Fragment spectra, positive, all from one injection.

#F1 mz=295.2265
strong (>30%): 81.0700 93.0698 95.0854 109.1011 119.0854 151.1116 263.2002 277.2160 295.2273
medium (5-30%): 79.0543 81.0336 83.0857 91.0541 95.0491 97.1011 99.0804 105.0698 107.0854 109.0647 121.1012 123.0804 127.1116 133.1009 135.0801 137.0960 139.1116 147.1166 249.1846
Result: Ion C18H31O3+, likely [M+H]+ of C18H30O3; structure open. Retention time: 6.1 min.
Fragment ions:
  m/z 295.2273 C18H31O3+ precursor
  m/z 277.2160 C18H29O2+ (H2O lost)
  m/z 263.2002 C17H27O2+ (CH4O lost)
  m/z 249.1846 C16H25O2+ (C2H6O lost)
  m/z 151.1116 C10H15O+
  m/z 147.1166 C11H15+
  m/z 139.1116 C9H15O+
  m/z 137.0960 C9H13O+
  m/z 133.1009 C10H13+
  m/z 127.1116 C8H15O+
  m/z 119.0854 C9H11+
  m/z 109.1011 C8H13+
  m/z 109.0647 C7H9O+
  m/z 107.0854 C8H11+
  m/z 105.0698 C8H9+
  m/z 99.0804 C6H11O+
  m/z 97.1011 C7H13+
  m/z 95.0854 C7H11+
  m/z 95.0491 C6H7O+
  m/z 93.0698 C7H9+
  m/z 91.0541 C7H7+
  m/z 83.0857 C6H11+
  m/z 81.0700 C6H9+
  m/z 81.0336 C5H5O+
  m/z 79.0543 C6H7+

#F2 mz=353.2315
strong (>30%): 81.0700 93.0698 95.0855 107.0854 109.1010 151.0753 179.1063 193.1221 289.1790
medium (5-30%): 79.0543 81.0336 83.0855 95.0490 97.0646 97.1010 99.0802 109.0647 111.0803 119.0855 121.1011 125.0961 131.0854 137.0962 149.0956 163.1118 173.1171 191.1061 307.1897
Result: Composition C20H33O5+; not identified further. Retention time: 6.1 min.
Fragment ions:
  m/z 307.1897 C18H27O4+ (C2H6O lost)
  m/z 289.1790 C18H25O3+ (C2H8O2 lost)
  m/z 193.1221 C12H17O2+
  m/z 191.1061 C12H15O2+
  m/z 179.1063 C11H15O2+
  m/z 173.1171 C9H17O3+
  m/z 163.1118 C11H15O+
  m/z 151.0753 C9H11O2+
  m/z 149.0956 C10H13O+
  m/z 137.0962 C9H13O+
  m/z 131.0854 C10H11+
  m/z 119.0855 C9H11+
  m/z 111.0803 C7H11O+
  m/z 109.1010 C8H13+
  m/z 109.0647 C7H9O+
  m/z 107.0854 C8H11+
  m/z 99.0802 C6H11O+
  m/z 97.1010 C7H13+
  m/z 97.0646 C6H9O+
  m/z 95.0855 C7H11+
  m/z 95.0490 C6H7O+
  m/z 93.0698 C7H9+
  m/z 83.0855 C6H11+
  m/z 81.0700 C6H9+
  m/z 81.0336 C5H5O+
  m/z 79.0543 C6H7+

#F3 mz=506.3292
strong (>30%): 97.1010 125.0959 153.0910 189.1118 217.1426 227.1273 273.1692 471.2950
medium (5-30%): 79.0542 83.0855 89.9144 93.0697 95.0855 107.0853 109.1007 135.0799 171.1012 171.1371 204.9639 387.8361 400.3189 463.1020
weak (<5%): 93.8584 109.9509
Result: Ion C25H48NO9+, likely [M+NH4]+ of C25H44O9; structure open. Retention time: 6.2 min.
Fragment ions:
  m/z 471.2950 C25H43O8+ (H2O + NH3 lost)
  m/z 273.1692 C14H25O5+
  m/z 227.1273 C12H19O4+
  m/z 217.1426 C11H21O4+
  m/z 189.1118 C9H17O4+
  m/z 171.1371 C10H19O2+
  m/z 171.1012 C9H15O3+
  m/z 153.0910 C9H13O2+
  m/z 109.1007 C8H13+
  m/z 107.0853 C8H11+
  m/z 97.1010 C7H13+
  m/z 95.0855 C7H11+
  m/z 93.0697 C7H9+
  m/z 83.0855 C6H11+
  m/z 79.0542 C6H7+

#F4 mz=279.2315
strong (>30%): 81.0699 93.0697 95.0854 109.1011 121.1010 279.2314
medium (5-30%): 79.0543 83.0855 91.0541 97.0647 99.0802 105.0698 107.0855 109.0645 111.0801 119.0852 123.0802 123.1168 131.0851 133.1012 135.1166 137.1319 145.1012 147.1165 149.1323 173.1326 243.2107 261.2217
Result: Composition C18H31O2+; not identified further. Likely class: Fatty Acyls. Retention time: 6.2 min.
Fragment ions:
  m/z 279.2314 C18H31O2+ precursor
  m/z 261.2217 C18H29O+ (H2O lost)
  m/z 243.2107 C18H27+ (2 H2O lost)
  m/z 149.1323 C11H17+
  m/z 147.1165 C11H15+
  m/z 145.1012 C11H13+
  m/z 137.1319 C10H17+
  m/z 135.1166 C10H15+
  m/z 133.1012 C10H13+
  m/z 131.0851 C10H11+
  m/z 123.1168 C9H15+
  m/z 119.0852 C9H11+
  m/z 111.0801 C7H11O+
  m/z 109.1011 C8H13+
  m/z 109.0645 C7H9O+
  m/z 107.0855 C8H11+
  m/z 105.0698 C8H9+
  m/z 99.0802 C6H11O+
  m/z 97.0647 C6H9O+
  m/z 95.0854 C7H11+
  m/z 93.0697 C7H9+
  m/z 91.0541 C7H7+
  m/z 83.0855 C6H11+
  m/z 81.0699 C6H9+
  m/z 79.0543 C6H7+

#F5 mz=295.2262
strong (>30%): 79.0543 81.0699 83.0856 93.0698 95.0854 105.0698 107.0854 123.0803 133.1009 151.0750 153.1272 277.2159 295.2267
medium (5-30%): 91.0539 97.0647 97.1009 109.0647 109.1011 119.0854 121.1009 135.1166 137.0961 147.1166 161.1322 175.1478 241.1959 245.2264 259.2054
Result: Composition C18H31O3+; not identified further. Retention time: 6.2 min.
Fragment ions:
  m/z 295.2267 C18H31O3+ precursor
  m/z 277.2159 C18H29O2+ (H2O lost)
  m/z 259.2054 C18H27O+ (2 H2O lost)
  m/z 241.1959 C18H25+ (3 H2O lost)
  m/z 175.1478 C13H19+
  m/z 161.1322 C12H17+
  m/z 153.1272 C10H17O+
  m/z 151.0750 C9H11O2+
  m/z 147.1166 C11H15+
  m/z 137.0961 C9H13O+
  m/z 135.1166 C10H15+
  m/z 133.1009 C10H13+
  m/z 119.0854 C9H11+
  m/z 109.1011 C8H13+
  m/z 109.0647 C7H9O+
  m/z 107.0854 C8H11+
  m/z 105.0698 C8H9+
  m/z 97.1009 C7H13+
  m/z 97.0647 C6H9O+
  m/z 95.0854 C7H11+
  m/z 93.0698 C7H9+
  m/z 91.0539 C7H7+
  m/z 83.0856 C6H11+
  m/z 81.0699 C6H9+
  m/z 79.0543 C6H7+

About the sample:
Organism listed for the study: Homo sapiens
MS platform: Q Exactive
Setting: house
Material: surface swab
Extract: ethanol
Title: Homechem LCMS data
